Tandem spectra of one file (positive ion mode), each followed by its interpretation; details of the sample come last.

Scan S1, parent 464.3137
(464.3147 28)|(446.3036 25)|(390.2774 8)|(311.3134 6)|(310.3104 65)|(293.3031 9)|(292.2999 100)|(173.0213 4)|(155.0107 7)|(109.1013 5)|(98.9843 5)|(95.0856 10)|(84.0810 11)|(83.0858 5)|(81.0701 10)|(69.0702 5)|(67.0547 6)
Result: Main product ions: 446.3036 C23H45NO5P+, 310.3104 C20H40NO+, 292.2999 C20H38N+. Likely formula C23H46NO6P ([M+H]+, ion C23H47NO6P+). Class: Glycerophospholipids. (p = 0.98). tR 391 s.
Possible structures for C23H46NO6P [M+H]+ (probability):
0.13 CCCCCC=CCC=CCCCCCCCCNCCOP(=O)(O)OCC(O)CO (in silico)
0.87 something else

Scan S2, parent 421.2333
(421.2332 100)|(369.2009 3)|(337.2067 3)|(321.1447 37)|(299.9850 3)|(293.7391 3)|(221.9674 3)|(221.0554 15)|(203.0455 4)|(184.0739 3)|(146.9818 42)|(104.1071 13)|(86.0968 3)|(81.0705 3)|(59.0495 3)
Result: Main product ions: 321.1447 C12H27NaO6P+, 221.0554 C6H15NaO5P+, 146.9818 C2H5NaO4P+. Likely formula C18H39O7P ([M+Na]+, ion C18H39NaO7P+). Class: Organic phosphoric acids and derivatives. (p = 0.96). tR 393 s.
Possible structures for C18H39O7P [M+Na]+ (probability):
0.17 Tri(butoxyethyl)phosphate, CCCCOCCOP(=O)(OCCOCCCC)OCCOCCCC
0.83 something else

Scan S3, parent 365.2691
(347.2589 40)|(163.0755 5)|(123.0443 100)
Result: Ion formula C22H37O4+; adduct and structure open. (p = 0.99). tR 393 s.

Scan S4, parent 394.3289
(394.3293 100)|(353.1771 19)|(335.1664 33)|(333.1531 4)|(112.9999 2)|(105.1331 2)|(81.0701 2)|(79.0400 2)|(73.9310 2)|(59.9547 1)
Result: No annotation. tR 394 s.

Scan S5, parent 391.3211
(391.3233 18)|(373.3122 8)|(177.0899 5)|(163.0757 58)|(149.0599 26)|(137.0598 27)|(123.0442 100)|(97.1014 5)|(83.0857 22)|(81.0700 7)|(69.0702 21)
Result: Assigned ions: 163.0757 C10H11O2+, 123.0442 C7H7O2+. Ion formula C25H43O3+; adduct and structure open. Class: Fatty Acyls. (p = 1.00). tR 396 s.
Possible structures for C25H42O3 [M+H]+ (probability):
0.10 1-(3,5-dihydroxyphenyl)nonadecan-2-one, CCCCCCCCCCCCCCCCCC(=O)Cc1cc(O)cc(O)c1
0.03 OCCCCCCCCCCC=CCCCCCCCc1cc(O)cc(O)c1 (in silico)
0.87 something else

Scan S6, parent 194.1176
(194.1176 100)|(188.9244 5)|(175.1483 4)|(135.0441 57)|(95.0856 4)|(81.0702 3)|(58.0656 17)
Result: Fragment formulas: 135.0441 C8H7O2+, 58.0656 C3H8N+. Ion formula C11H16NO2+; adduct and structure open. (p = 1.00). tR 399 s.
Possible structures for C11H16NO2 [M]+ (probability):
0.30 (4-carboxyphenyl)methyl-trimethylazanium, C[N+](C)(C)Cc1ccc(C(=O)O)cc1
0.70 something else

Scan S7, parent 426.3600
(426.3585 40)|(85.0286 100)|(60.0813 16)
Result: Main product ions: 85.0286 C4H5O2+, 60.0813 C3H10N+. Ion formula C25H48NO4+; adduct and structure open. Class: Fatty Acyls. (p = 1.00). tR 400 s.

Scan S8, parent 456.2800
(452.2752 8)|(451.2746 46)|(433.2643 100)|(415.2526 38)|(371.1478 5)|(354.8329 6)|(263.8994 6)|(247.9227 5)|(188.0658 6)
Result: No annotation. tR 401 s.

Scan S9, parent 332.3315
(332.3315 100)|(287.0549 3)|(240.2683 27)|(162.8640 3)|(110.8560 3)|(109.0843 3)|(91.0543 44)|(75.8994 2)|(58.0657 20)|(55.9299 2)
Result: Peaks explained: 240.2683 C16H34N+, 91.0543 C7H7+, 58.0657 C3H8N+. [M]+ of C23H42N: Benzyl-dimethyl-tetradecylammonium, CCCCCCCCCCCCCC[N+](C)(C)Cc1ccccc1, or an isomer much like it. Class: Benzene and substituted derivatives. (p = 0.95). tR 402 s.
Possible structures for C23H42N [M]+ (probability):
0.95 Benzyl-dimethyl-tetradecylammonium, CCCCCCCCCCCCCC[N+](C)(C)Cc1ccccc1
0.05 something else

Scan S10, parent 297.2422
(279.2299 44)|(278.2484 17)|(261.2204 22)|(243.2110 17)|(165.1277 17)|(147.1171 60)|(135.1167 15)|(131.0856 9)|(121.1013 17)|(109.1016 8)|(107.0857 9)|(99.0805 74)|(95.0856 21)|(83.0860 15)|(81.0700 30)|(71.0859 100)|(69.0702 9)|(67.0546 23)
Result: Assigned ions: 147.1171 C11H15+, 99.0805 C6H11O+, 71.0859 C5H11+. Ion formula C18H33O3+; adduct and structure open. (p = 1.00). tR 403 s.

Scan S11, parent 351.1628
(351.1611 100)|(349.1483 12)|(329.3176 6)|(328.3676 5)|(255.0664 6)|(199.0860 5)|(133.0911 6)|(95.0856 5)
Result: No confident match or formula. tR 404 s.

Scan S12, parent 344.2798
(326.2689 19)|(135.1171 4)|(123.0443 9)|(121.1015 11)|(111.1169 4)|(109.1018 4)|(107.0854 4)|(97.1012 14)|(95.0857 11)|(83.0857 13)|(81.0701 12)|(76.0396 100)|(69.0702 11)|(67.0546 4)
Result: Fragment formulas: 326.2689 C19H36NO3+, 76.0396 C2H6NO2+. Ion formula C19H38NO4+; adduct and structure open. Class: Carboxylic acids and derivatives. (p = 1.00). tR 404 s.

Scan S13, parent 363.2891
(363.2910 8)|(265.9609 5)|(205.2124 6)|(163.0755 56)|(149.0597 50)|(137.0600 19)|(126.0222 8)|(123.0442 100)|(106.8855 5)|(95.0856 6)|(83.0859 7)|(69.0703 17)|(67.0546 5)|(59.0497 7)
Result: Peaks explained: 163.0755 C10H11O2+, 149.0597 C9H9O2+, 137.0600 C8H9O2+, 123.0442 C7H7O2+, 69.0703 C5H9+, 59.0497 C3H7O+. Ion formula C23H39O3+; adduct and structure open. (p = 0.99). tR 405 s.

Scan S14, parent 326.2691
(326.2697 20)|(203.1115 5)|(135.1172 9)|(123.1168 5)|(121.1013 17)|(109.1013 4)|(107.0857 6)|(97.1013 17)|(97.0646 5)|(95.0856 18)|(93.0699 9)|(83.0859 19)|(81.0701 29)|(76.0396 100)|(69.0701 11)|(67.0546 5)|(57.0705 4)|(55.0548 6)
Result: Fragments: 81.0701 C6H9+, 76.0396 C2H6NO2+. Ion formula C19H36NO3+; adduct and structure open. Class: Carboxylic acids and derivatives. (p = 1.00). tR 407 s.

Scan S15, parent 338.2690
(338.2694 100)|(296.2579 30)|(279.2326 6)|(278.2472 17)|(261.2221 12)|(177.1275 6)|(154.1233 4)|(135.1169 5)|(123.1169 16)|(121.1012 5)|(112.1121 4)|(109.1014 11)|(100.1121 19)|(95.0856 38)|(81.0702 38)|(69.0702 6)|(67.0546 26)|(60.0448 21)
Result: Fragments: 296.2579 C18H34NO2+, 95.0856 C7H11+, 81.0702 C6H9+, 67.0546 C5H7+. Ion formula C20H36NO3+; adduct and structure open. (p = 1.00). tR 408 s.

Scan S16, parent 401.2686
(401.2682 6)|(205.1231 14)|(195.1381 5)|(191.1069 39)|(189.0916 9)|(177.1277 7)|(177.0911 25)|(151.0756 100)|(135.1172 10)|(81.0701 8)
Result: Assigned ions: 191.1069 C12H15O2+, 151.0756 C9H11O2+. Ion formula C25H37O4+; adduct and structure open. Class: Prenol lipids. (p = 1.00). tR 409 s.

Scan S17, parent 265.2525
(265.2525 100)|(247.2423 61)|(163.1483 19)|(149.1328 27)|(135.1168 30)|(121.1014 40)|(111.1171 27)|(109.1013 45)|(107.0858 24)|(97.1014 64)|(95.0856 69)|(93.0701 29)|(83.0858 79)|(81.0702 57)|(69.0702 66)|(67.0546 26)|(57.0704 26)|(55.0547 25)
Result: Main product ions: 95.0856 C7H11+, 83.0858 C6H11+. FA 18:1, C18H34O2, [M+H-H2O]+ (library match). Class: fatty acid. tR 410 s.

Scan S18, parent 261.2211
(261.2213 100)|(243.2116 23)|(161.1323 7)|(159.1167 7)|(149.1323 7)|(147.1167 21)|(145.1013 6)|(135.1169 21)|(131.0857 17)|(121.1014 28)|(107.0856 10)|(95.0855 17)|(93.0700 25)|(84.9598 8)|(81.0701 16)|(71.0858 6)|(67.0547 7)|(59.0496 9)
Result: Fragments: 121.1014 C9H13+, 93.0700 C7H9+. Ion formula C18H29O+; adduct and structure open. (p = 1.00). tR 411 s.

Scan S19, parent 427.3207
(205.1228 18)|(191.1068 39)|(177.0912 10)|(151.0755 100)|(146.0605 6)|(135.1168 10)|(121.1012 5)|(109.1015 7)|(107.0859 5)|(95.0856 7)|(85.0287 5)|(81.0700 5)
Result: Peaks explained: 191.1068 C12H15O2+, 151.0755 C9H11O2+. Ion formula C28H43O3+; adduct and structure open. Class: Prenol lipids. (p = 1.00). tR 413 s.
Possible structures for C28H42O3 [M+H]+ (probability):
0.13 13'-Hydroxy-gamma-tocotrienol, CC(=CCCC(C)=CCCC(C)=CCCC1(C)CCc2cc(O)c(C)c(C)c2O1)CO
0.03 CC(=CCCC1(C)CCc2cc(O)c(C)c(C)c2O1)CCC=C(C)CCC(=O)C(C)C (in silico)
0.84 something else

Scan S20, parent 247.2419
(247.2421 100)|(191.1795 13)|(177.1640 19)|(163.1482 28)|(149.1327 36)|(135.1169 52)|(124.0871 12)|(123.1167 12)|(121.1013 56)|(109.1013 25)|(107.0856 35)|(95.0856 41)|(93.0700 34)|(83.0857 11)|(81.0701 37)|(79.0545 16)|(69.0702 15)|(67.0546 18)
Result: Peaks explained: 135.1169 C10H15+, 121.1013 C9H13+. Ion formula C18H31+; adduct and structure open. (p = 1.00). tR 414 s.

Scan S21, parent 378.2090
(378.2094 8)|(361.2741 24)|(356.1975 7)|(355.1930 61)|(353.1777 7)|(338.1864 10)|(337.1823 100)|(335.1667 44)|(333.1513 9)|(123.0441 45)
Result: Unassigned. tR 415 s.

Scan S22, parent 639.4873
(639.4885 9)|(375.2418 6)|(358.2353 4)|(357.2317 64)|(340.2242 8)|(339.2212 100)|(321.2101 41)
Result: Unknown. tR 416 s.

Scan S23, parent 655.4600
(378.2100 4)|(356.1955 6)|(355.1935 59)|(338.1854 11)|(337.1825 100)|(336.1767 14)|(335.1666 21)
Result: Unassigned. tR 416 s.

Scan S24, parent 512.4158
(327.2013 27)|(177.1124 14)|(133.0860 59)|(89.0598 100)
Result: Fragment formulas: 133.0860 C6H13O3+, 89.0598 C4H9O2+. Likely formula C26H54O8 ([M+NH4]+, ion C26H58NO8+). Class: Organooxygen compounds. (p = 0.96). tR 418 s.
Possible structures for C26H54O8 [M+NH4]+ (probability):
0.30 Dodecylheptaglycol, CCCCCCCCCCCCOCCOCCOCCOCCOCCOCCOCCO
0.05 CCCCCCCCCCC(C)OCCOCCOCCOCCOCCOCCOCCO (in silico)
0.65 something else

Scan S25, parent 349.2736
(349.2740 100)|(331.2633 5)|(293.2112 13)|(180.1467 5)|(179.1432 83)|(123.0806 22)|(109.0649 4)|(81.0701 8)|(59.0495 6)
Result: Fragments: 293.2112 C18H29O3+, 179.1432 C12H19O+, 123.0806 C8H11O+, 81.0701 C6H9+. Ion formula C22H37O3+; adduct and structure open. (p = 1.00). tR 418 s.

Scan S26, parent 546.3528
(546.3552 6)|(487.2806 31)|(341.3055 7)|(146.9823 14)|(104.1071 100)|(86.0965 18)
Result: Losses: C3H9N (trimethylamine) to 487.2806. Diagnostic: 104.1071 choline. LPC 18:0, C26H54NO7P, [M+Na]+ (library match). Belongs to lysophosphatidylcholine. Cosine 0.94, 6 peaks. tR 419 s.

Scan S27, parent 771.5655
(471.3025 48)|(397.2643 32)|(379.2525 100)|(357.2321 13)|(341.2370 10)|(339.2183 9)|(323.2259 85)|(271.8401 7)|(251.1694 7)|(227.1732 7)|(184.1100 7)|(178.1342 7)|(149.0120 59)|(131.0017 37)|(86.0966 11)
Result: No confident match or formula. tR 419 s.

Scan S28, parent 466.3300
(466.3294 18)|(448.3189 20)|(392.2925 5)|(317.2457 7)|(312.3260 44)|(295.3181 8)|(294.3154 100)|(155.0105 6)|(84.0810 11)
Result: Fragments: 448.3189 C23H47NO5P+, 392.2925 C20H43NO4P+, 312.3260 C20H42NO+, 294.3154 C20H40N+, 155.0105 C3H8O5P+, 84.0810 C5H10N+. Likely formula C23H48NO6P ([M+H]+, ion C23H49NO6P+). Class: Glycerophospholipids. (p = 0.95). tR 420 s.

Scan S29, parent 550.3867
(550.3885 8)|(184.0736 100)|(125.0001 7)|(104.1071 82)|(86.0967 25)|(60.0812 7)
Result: Main product ions: 184.0736 C5H15NO4P+, 104.1071 C5H14NO+. LPC 20:1, C28H56NO7P, [M+H]+; lysophosphatidylcholine by its class-specific fragments. Double-bond position and branching are not determined. tR 420 s.

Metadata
Source: Mus musculus
Instrument: Q Exactive
Method: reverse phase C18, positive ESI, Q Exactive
Extract: methanol-water (1:1)
Data set: ABX 3D Mouse Plates 1-16
Tags: 3DMouse
